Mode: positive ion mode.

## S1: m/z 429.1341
TOP (> 50 %):
429.1343 [C17H26NaO11+ precursor]; 369.1135 [C15H22NaO9+ (loss of C2H4O2)]
HIGH (15–50 %):
297.0928 [C12H18NaO7+]
MID (4–15 %):
231.0848 [C10H15O6+]; 159.0644 [C7H11O4+]
LOW (≤ 4 %):
271.0768 [C10H16NaO7+]; 133.1003 [C10H13+]; 121.1004 [C9H13+]; 117.0540 [C5H9O3+]; 115.0383 [C5H7O3+]; 109.1005 [C8H13+]; 107.0850 [C8H11+]; 95.0850 [C7H11+]; 81.0695 [C6H9+]
-> Ion C17H26NaO11+, likely [M+Na]+ of C17H26O11; structure open. (p = 0.97). Retention 438 s.

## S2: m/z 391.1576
TOP (> 50 %):
159.0643 [C7H11O4+]
MID (4–15 %):
275.1109 [C12H19O7+]; 149.0225 [C8H5O3+]; 117.0539 [C5H9O3+]
-> Ion formula probably C17H27O10+. Another ion of the same compound would help confirm this. (p = 0.76). Retention 440 s.

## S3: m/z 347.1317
TOP (> 50 %):
231.0850 [C10H15O6+]
HIGH (15–50 %):
115.0383 [C5H7O3+]
MID (4–15 %):
159.0643 [C7H11O4+]
LOW (≤ 4 %):
87.0436
-> Ion formula probably C15H23O9+. (p = 0.68). Retention 445 s.

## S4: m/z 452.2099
TOP (> 50 %):
159.0643 [C7H11O4+]
HIGH (15–50 %):
153.0538 [C8H9O3+]; 117.0539 [C5H9O3+]
MID (4–15 %):
375.1252 [C16H23O10+ (loss of C3H11NO)]; 273.0953 [C12H17O7+]; 259.1167 [C12H19O6+]; 139.0381 [C7H7O3+]; 111.0434 [C6H7O2+]; 97.0279 [C5H5O2+]; 85.0643 [C5H9O+]; 83.0487 [C5H7O+]
LOW (≤ 4 %):
109.1007; 107.0849; 95.0486
-> Ion C19H34NO11+, likely [M+NH4]+ of C19H30O11; structure open. (p = 0.97). Retention 446 s.
Ranked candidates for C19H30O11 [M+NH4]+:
- (2,3,4,5-tetraacetyloxy-6-propan-2-yloxyhexyl) acetate, CC(=O)OCC(OC(C)=O)C(OC(C)=O)C(OC(C)=O)C(COC(C)C)OC(C)=O: 10%
- other: 90%

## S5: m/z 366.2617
TOP (> 50 %):
348.2517 [C21H34NO3+ (loss of H2O)]; 125.0953 [C8H13O+]; 119.0848 [C9H11+]; 81.0696 [C6H9+]
HIGH (15–50 %):
366.2630 [C21H36NO4+ precursor]; 207.1369 [C13H19O2+]; 189.1262 [C13H17O+]; 161.1316 [C12H17+]; 142.1218 [C8H16NO+]; 133.1004 [C10H13+]; 107.0850 [C8H11+]; 95.0850 [C7H11+]
MID (4–15 %):
236.1632 [C14H22NO2+]; 105.0693 [C8H9+]
-> Ion C21H36NO4+, likely [M+H]+ of C21H35NO4; structure open. (p = 0.83). Retention 446 s.

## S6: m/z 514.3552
TOP (> 50 %):
131.0695 [C6H11O3+]
HIGH (15–50 %):
175.1318 [C9H19O3+]; 117.0903 [C6H13O2+]
MID (4–15 %):
233.1737 [C12H25O4+]; 189.1109 [C9H17O4+]; 166.1580 [C11H20N+]; 115.0747 [C6H11O2+]; 103.0748 [C5H11O2+]
LOW (≤ 4 %):
247.1525
-> Ion C24H52NO10+, likely [M+NH4]+ of C24H48O10; structure open. (p = 0.98). Retention 447 s.
Ranked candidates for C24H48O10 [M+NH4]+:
- CC(O)COC(C)COC(C)COC(C)COC(C)COC(C)COC(C)COC(C)C(=O)O (in silico): 12%
- CC(O)COC(C)COC(C)COC(C)C(=O)OC(C)COC(C)COC(C)COC(C)CO: 7%
- CC(O)COC(C)COC(C)COC(C)COC(C)COC(C)COC(C)COCCC(=O)O: 5%
- other: 76%

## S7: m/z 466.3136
TOP (> 50 %):
412.2820 [C26H38NO3+ (loss of 3 H2O)]; 337.2504 [C24H33O+]
HIGH (15–50 %):
430.2917 [C26H40NO4+ (loss of 2 H2O)]; 319.2399 [C24H31+]; 227.1418 [C16H19O+]; 209.1311 [C16H17+]; 76.0390 [C2H6NO2+]
MID (4–15 %):
227.1771 [C17H23+]; 225.1623 [C17H21+]; 213.1623 [C16H21+]; 211.1467 [C16H19+]; 199.1467 [C15H19+]; 159.1158 [C12H15+]; 158.0801 [C7H12NO3+ (*C(C)CCC(O)=NCC(=O)O)]
-> C26H43NO6, seen as [M+H]+. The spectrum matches glycocholic acid, O=C(O)CN=C(O)CCC(C)C1CCC2C3C(O)CC4CC(O)CCC4(C)C3CC(O)C12C (MSI level 2). (Lipids and lipid-like molecules > Steroids and steroid derivatives). Retention 453 s.

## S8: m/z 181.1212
TOP (> 50 %):
181.1209 [C11H17O2+ precursor]
HIGH (15–50 %):
163.1106 [C11H15O+ (loss of H2O)]; 135.1158 [C10H15+ (loss of CH2O2)]
MID (4–15 %):
145.1001 [C11H13+ (loss of 2 H2O)]; 121.1002 [C9H13+ (loss of C2H4O2)]; 107.0847 [C8H11+ (loss of C3H6O2)]; 95.0848 [C7H11+ (loss of C4H6O2)]
LOW (≤ 4 %):
153.1262 [C10H17O+ (loss of CO)]; 139.0743 [C8H11O2+ (loss of C3H6)]; 125.0588 [C7H9O2+ (loss of C4H8)]; 123.0794 [C8H11O+ (loss of C3H6O)]; 119.0846 [C9H11+ (loss of C2H6O2)]; 93.0692 [C7H9+ (loss of C4H8O2)]; 81.0694 [C6H9+]
-> [M+H]+, C11H16O2, CC1(C)CCCC2(C)OC(=O)C=C12, Dihydroactinidiolide [level 2]. Retention 453 s.

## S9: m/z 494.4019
TOP (> 50 %):
494.4021 [C26H56NO7+ precursor]
HIGH (15–50 %):
300.2878 [C18H38NO2+]; 256.2619 [C16H34NO+]
MID (4–15 %):
476.3917 [C26H54NO6+ (loss of H2O)]; 432.3654 [C24H50NO5+ (loss of C2H6O2)]; 388.3397 [C22H46NO4+]; 344.3137 [C20H42NO3+]
LOW (≤ 4 %):
238.2515 [C16H32N+]; 212.2359 [C14H30N+]; 146.1166 [C7H16NO2+]; 132.1010 [C6H14NO2+]; 102.0907 [C5H12NO+]; 89.0591; 88.0752 [C4H10NO+]
-> Ion C26H56NO7+, likely [M+H]+ of C26H55NO7; structure open. (p = 0.93). Retention 456 s.
Ranked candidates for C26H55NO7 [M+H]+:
- CCCCCCCCCCCCN(CCOCCOCCO)CCOCCOCCOCCO (in silico): 22%
- other: 78%

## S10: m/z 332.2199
TOP (> 50 %):
332.2203 [C20H30NO3+ precursor]; 85.0644 [C5H9O+]
HIGH (15–50 %):
248.1631 [C15H22NO2+ (loss of C5H8O)]
MID (4–15 %):
230.1526 [C15H20NO+]; 128.0415; 127.0381 [C6H7O3+]; 126.0906 [C7H12NO+]; 123.0796 [C8H11O+]; 110.0311; 109.0277 [C6H5O2+]
LOW (≤ 4 %):
212.2361
-> The ion is C20H30NO3+. (p = 1.00). Retention 457 s.

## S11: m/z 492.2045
TOP (> 50 %):
159.0643 [C7H11O4+]
HIGH (15–50 %):
133.1005 [C10H13+]; 121.1003 [C9H13+]; 119.0849 [C9H11+]; 117.0539 [C5H9O3+]; 109.1007 [C8H13+]; 107.0848 [C8H11+]; 95.0850 [C7H11+]; 95.0485 [C6H7O+]; 93.0692 [C7H9+]
MID (4–15 %):
474.2880; 159.1163 [C12H15+]; 105.0693 [C8H9+]; 85.0645 [C5H9O+]
-> Ion formula probably C21H34NO12+. (p = 0.80). Retention 458 s.

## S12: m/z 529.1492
TOP (> 50 %):
529.1493 [C21H30NaO14+ precursor]; 469.1288 [C19H26NaO12+ (loss of C2H4O2)]
HIGH (15–50 %):
485.4069
MID (4–15 %):
417.3450; 409.1078 [C17H22NaO10+]; 349.2830; 332.2565; 169.0484 [C8H9O4+]; 159.0643 [C7H11O4+]; 127.0382 [C6H7O3+]; 109.0277 [C6H5O2+]; 83.0600
LOW (≤ 4 %):
114.0909; 81.0331 [C5H5O+]
-> Ion C21H30NaO14+, likely [M+Na]+ of C21H30O14; structure open. (p = 0.99). Retention 460 s.

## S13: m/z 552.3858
TOP (> 50 %):
552.3874 [C31H54NO7+ precursor]
HIGH (15–50 %):
534.3767 [C31H52NO6+ (loss of H2O)]
MID (4–15 %):
516.3678; 310.1996 [C17H28NO4+]; 292.1888 [C17H26NO3+]; 282.2047 [C16H28NO3+]; 264.1943 [C16H26NO2+]; 208.1684 [C13H22NO+]; 186.1114 [C9H16NO3+]; 156.1010 [C8H14NO2+]; 112.0750 [C6H10NO+]; 102.0543 [C4H8NO2+]; 95.0850 [C7H11+]; 95.0486 [C6H7O+]
-> The ion is C31H54NO7+. (p = 0.97). Retention 461 s.

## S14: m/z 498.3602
TOP (> 50 %):
117.0903 [C6H13O2+]; 115.0747 [C6H11O2+]
HIGH (15–50 %):
175.1319 [C9H19O3+]; 97.0643 [C6H9O+]
MID (4–15 %):
233.1733 [C12H25O4+]; 231.1574 [C12H23O4+]; 173.1162 [C9H17O3+]; 159.0645 [C7H11O4+]; 131.0695 [C6H11O3+]; 101.0955 [C6H13O+]; 99.0798 [C6H11O+]
LOW (≤ 4 %):
498.3599 [C24H52NO9+ precursor]
-> Ion C24H52NO9+, likely [M+NH4]+ of C24H48O9; structure open. (p = 0.92). Retention 462 s.

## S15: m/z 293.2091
TOP (> 50 %):
293.2092 [C18H29O3+ precursor]; 95.0849 [C7H11+]
HIGH (15–50 %):
135.0795 [C9H11O+]
MID (4–15 %):
275.1989 [C18H27O2+ (loss of H2O)]; 151.1107 [C10H15O+]; 145.1002 [C11H13+]; 141.0901 [C8H13O2+]; 137.0952 [C9H13O+]; 133.1003 [C10H13+]; 123.0796 [C8H11O+]; 119.0848 [C9H11+]; 113.0953 [C7H13O+]; 107.0848 [C8H11+]; 93.0693 [C7H9+]
-> The ion is C18H29O3+. (p = 1.00). Retention 463 s.

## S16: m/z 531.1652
TOP (> 50 %):
531.1642 [C21H32NaO14+ precursor]; 471.1439 [C19H28NaO12+ (loss of C2H4O2)]
HIGH (15–50 %):
411.1234 [C17H24NaO10+]; 159.0642 [C7H11O4+]
MID (4–15 %):
351.1030 [C15H20NaO8+]; 117.0538 [C5H9O3+]
LOW (≤ 4 %):
487.4199; 171.0640
-> Ion C21H32NaO14+, likely [M+Na]+ of C21H32O14; structure open. (p = 0.97). Retention 466 s.

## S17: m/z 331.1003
TOP (> 50 %):
127.0381 [C6H7O3+]; 109.0277 [C6H5O2+]
HIGH (15–50 %):
169.0485 [C8H9O4+]
MID (4–15 %):
203.1053; 139.0381 [C7H7O3+]; 97.0278 [C5H5O2+]; 81.0331 [C5H5O+]
-> The ion is C14H19O9+. (p = 1.00). Retention 467 s.
Ranked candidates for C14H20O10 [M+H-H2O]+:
- CC(=O)OCC1OC(O)C(OC(C)=O)C(OC(C)=O)C1OC(C)=O: 18%
- other: 82%

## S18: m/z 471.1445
TOP (> 50 %):
471.1441 [C19H28NaO12+ precursor]; 313.0873 [C12H18NaO8+]
HIGH (15–50 %):
411.1234 [C17H24NaO10+ (loss of C2H4O2)]; 253.0666 [C10H14NaO6+]; 159.0642 [C7H11O4+]; 155.0305 [C5H8NaO4+]
MID (4–15 %):
351.1029 [C15H20NaO8+]; 181.0459 [C7H10NaO4+]; 117.0538 [C5H9O3+]
-> Ion C19H28NaO12+, likely [M+Na]+ of C19H28O12; structure open. (p = 0.99). Retention 474 s.

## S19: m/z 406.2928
TOP (> 50 %):
305.2090 [C19H29O3+]
HIGH (15–50 %):
277.2143 [C18H29O2+]; 165.0898 [C10H13O2+]; 109.1004 [C8H13+]
MID (4–15 %):
406.2928 [C24H40NO4+ precursor]; 287.1984 [C19H27O2+]; 259.2039 [C18H27O+]; 231.1364 [C15H19O2+]; 189.1260 [C13H17O+]; 179.1054 [C11H15O2+]; 151.1106 [C10H15O+]; 137.0951 [C9H13O+]; 107.0848 [C8H11+]; 81.0694 [C6H9+]
-> The ion is C24H40NO4+. (p = 0.94). Retention 474 s.

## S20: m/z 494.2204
TOP (> 50 %):
117.0539 [C5H9O3+]
HIGH (15–50 %):
159.0643 [C7H11O4+]
MID (4–15 %):
462.3565; 276.1569; 212.2361 [C14H30N+]; 163.1104 [C11H15O+]; 125.0590 [C7H9O2+]; 121.1005 [C9H13+]; 109.1006 [C8H13+]; 107.0848 [C8H11+]; 101.0591 [C5H9O2+]; 95.0850 [C7H11+]; 89.0592 [C4H9O2+]; 81.0696 [C6H9+]
-> Ion formula probably C21H36NO12+. (p = 0.51). Retention 475 s.

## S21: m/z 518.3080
TOP (> 50 %):
518.3076 [C29H44NO7+ precursor]; 500.2976 [C29H42NO6+ (loss of H2O)]
HIGH (15–50 %):
440.2769 [C27H38NO4+ (loss of C2H6O3)]; 140.0697 [C7H10NO2+]; 97.0642 [C6H9O+]; 82.0647 [C5H8N+]; 80.0491 [C5H6N+]
MID (4–15 %):
482.2874 [C29H40NO5+ (loss of 2 H2O)]; 456.3085 [C28H42NO4+ (loss of CH2O3)]; 422.2664 [C27H36NO3+ (loss of C2H8O4)]; 327.1935 [C21H27O3+]; 254.1370 [C13H20NO4+]; 194.1163 [C11H16NO2+]; 94.0645 [C6H8N+]
-> The ion is C29H44NO7+. (p = 0.98). Retention 475 s.

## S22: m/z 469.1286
TOP (> 50 %):
311.0718 [C12H16NaO8+]; 153.0148 [C5H6NaO4+]
HIGH (15–50 %):
469.1287 [C19H26NaO12+ precursor]; 181.0459 [C7H10NaO4+]; 159.0642 [C7H11O4+]
MID (4–15 %):
409.1080 [C17H22NaO10+ (loss of C2H4O2)]; 251.0510 [C10H12NaO6+]; 199.0563 [C7H12NaO5+]
-> Ion C19H26NaO12+, likely [M+Na]+ of C19H26O12; structure open. Likely class: Carboxylic acids and derivatives. (p = 0.99). Retention 478 s.

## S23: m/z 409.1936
TOP (> 50 %):
409.1935 [C16H35NaO8P+ precursor]
HIGH (15–50 %):
309.1054 [C10H23NaO7P+]; 209.0173 [C4H11NaO6P+]; 146.9808 [C2H5NaO4P+]
MID (4–15 %):
191.0067 [C4H9NaO5P+]; 129.0514 [C4H10NaO3+]
LOW (≤ 4 %):
221.0533 [C6H15NaO5P+]; 203.0432 [C6H13NaO4P+]; 133.1003; 109.1005; 107.0849; 101.0590; 95.0850; 81.0695
-> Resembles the [M+Na]+ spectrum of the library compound (CCCCOCCOP(=O)(OCCOCCCC)OCCOCCC(C)O, m/z 437.2275); the precursor differs by -C2H4. Likely C16H35O8P, observed as [M+Na]+. The scaffold is a hypothesis. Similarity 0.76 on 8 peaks. Retention 480 s.

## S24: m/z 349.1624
TOP (> 50 %):
149.0225 [C8H5O3+]
HIGH (15–50 %):
235.0950 [C13H15O4+]; 115.0746 [C6H11O2+]
MID (4–15 %):
349.1617 [C19H25O6+ precursor]; 157.1213 [C9H17O2+]; 97.0642 [C6H9O+]
LOW (≤ 4 %):
109.1005; 99.0798; 95.0848; 81.0696
-> The ion is C19H25O6+. (p = 0.98). Retention 480 s.

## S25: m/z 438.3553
TOP (> 50 %):
438.3553 [C26H48NO4+ precursor]; 264.2670 [C18H34N+]
HIGH (15–50 %):
420.3447 [C26H46NO3+ (loss of H2O)]
MID (4–15 %):
332.3294 [C23H42N+]; 159.0641 [C7H11O4+]; 93.0694 [C7H9+]; 84.0804 [C5H10N+]
LOW (≤ 4 %):
402.3340; 101.0591; 95.0850; 81.0696; 79.0539
-> The ion is C26H48NO4+. (p = 0.99). Retention 482 s.

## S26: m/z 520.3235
TOP (> 50 %):
520.3232 [C29H46NO7+ precursor]; 502.3134 [C29H44NO6+ (loss of H2O)]
HIGH (15–50 %):
142.0854 [C7H12NO2+]; 97.0642 [C6H9O+]
MID (4–15 %):
484.3030 [C29H42NO5+ (loss of 2 H2O)]; 442.2927 [C27H40NO4+ (loss of C2H6O3)]; 424.2821 [C27H38NO3+ (loss of C2H8O4)]; 256.1528 [C13H22NO4+]; 196.1320 [C11H18NO2+]; 156.1010 [C8H14NO2+]; 124.0750 [C7H10NO+]; 84.0804 [C5H10N+]
LOW (≤ 4 %):
448.2930; 149.0954 [C10H13O+]
-> The ion is C29H46NO7+. (p = 0.93). Retention 483 s.

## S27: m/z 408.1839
TOP (> 50 %):
109.0278 [C6H5O2+]
HIGH (15–50 %):
169.0486 [C8H9O4+]; 127.0382 [C6H7O3+]
MID (4–15 %):
139.0381 [C7H7O3+]; 130.1582; 97.0278 [C5H5O2+]; 81.0332 [C5H5O+]
LOW (≤ 4 %):
109.1006; 81.0695
-> Ion C17H30NO10+, likely [M+NH4]+ of C17H26O10; structure open. Likely class: Carboxylic acids and derivatives. (p = 1.00). Retention 484 s.
Ranked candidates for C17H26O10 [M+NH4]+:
- CC(=O)OCC1OC(OC(C)C)C(OC(C)=O)C(OC(C)=O)C1OC(C)=O: 12%
- (3,4,5-triacetyloxy-6-propoxyoxan-2-yl)methyl acetate, CCCOC1OC(COC(C)=O)C(OC(C)=O)C(OC(C)=O)C1OC(C)=O: 4%
- other: 84%

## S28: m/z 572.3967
TOP (> 50 %):
131.0694 [C6H11O3+]
HIGH (15–50 %):
117.0902 [C6H13O2+]
MID (4–15 %):
189.1108 [C9H17O4+]; 175.1317 [C9H19O3+]; 115.0746 [C6H11O2+]; 103.0747 [C5H11O2+]
LOW (≤ 4 %):
233.1733
-> Ion C27H58NO11+, likely [M+NH4]+ of C27H54O11; structure open. Likely class: Organooxygen compounds. (p = 0.99). Retention 486 s.
Ranked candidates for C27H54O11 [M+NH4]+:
- CC(O)COC(C)COC(C)COC(C)COC(C)COC(C)COC(C)COC(C)COC(C)C(=O)O (in silico): 21%
- CC(O)COC(C)COC(C)COC(C)C(=O)OC(C)COC(C)COC(C)COC(C)COC(C)CO: 6%
- CC(O)COC(C)COC(C)COC(C)COC(C)COC(C)COC(C)COC(C)COCCC(=O)O: 4%
- other: 69%

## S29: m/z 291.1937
TOP (> 50 %):
207.1367 [C13H19O2+ (loss of C5H8O)]; 151.0745 [C9H11O2+]; 111.0798 [C7H11O+]
HIGH (15–50 %):
291.1946 [C18H27O3+ precursor]; 197.1159 [C11H17O3+ (loss of C7H10)]; 189.1262 [C13H17O+]
MID (4–15 %):
273.1839 [C18H25O2+ (loss of H2O)]; 179.1055 [C11H15O2+]; 163.1107 [C11H15O+]; 135.0795 [C9H11O+]; 123.0797 [C8H11O+]; 109.0277 [C6H5O2+]; 95.0849 [C7H11+]; 93.0693 [C7H9+]
-> The ion is C18H27O3+. (p = 0.99). Retention 487 s.

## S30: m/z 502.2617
TOP (> 50 %):
159.0643 [C7H11O4+]
HIGH (15–50 %):
467.2247 [C24H35O9+ (loss of H2O + NH3)]
MID (4–15 %):
407.2049 [C22H31O7+ (loss of C2H9NO3)]; 365.1944 [C20H29O6+]; 231.1363 [C15H19O2+]; 213.1262 [C15H17O+]; 189.1261 [C13H17O+]; 171.1156 [C13H15+]; 161.1315 [C12H17+]; 147.1159 [C11H15+]; 145.0999 [C11H13+]; 119.0849 [C9H11+]; 117.0538 [C5H9O3+]; 107.0849 [C8H11+]
-> Ion C24H40NO10+, likely [M+NH4]+ of C24H36O10; structure open. (p = 0.98). Retention 489 s.

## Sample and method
Source given for the study: environmental samples
Acquired on: Q Exactive
Sample: bloom: 2; time: time point A; setting: BEAST 2018 mesocosm experiment; material: sea spray aerosol
Title: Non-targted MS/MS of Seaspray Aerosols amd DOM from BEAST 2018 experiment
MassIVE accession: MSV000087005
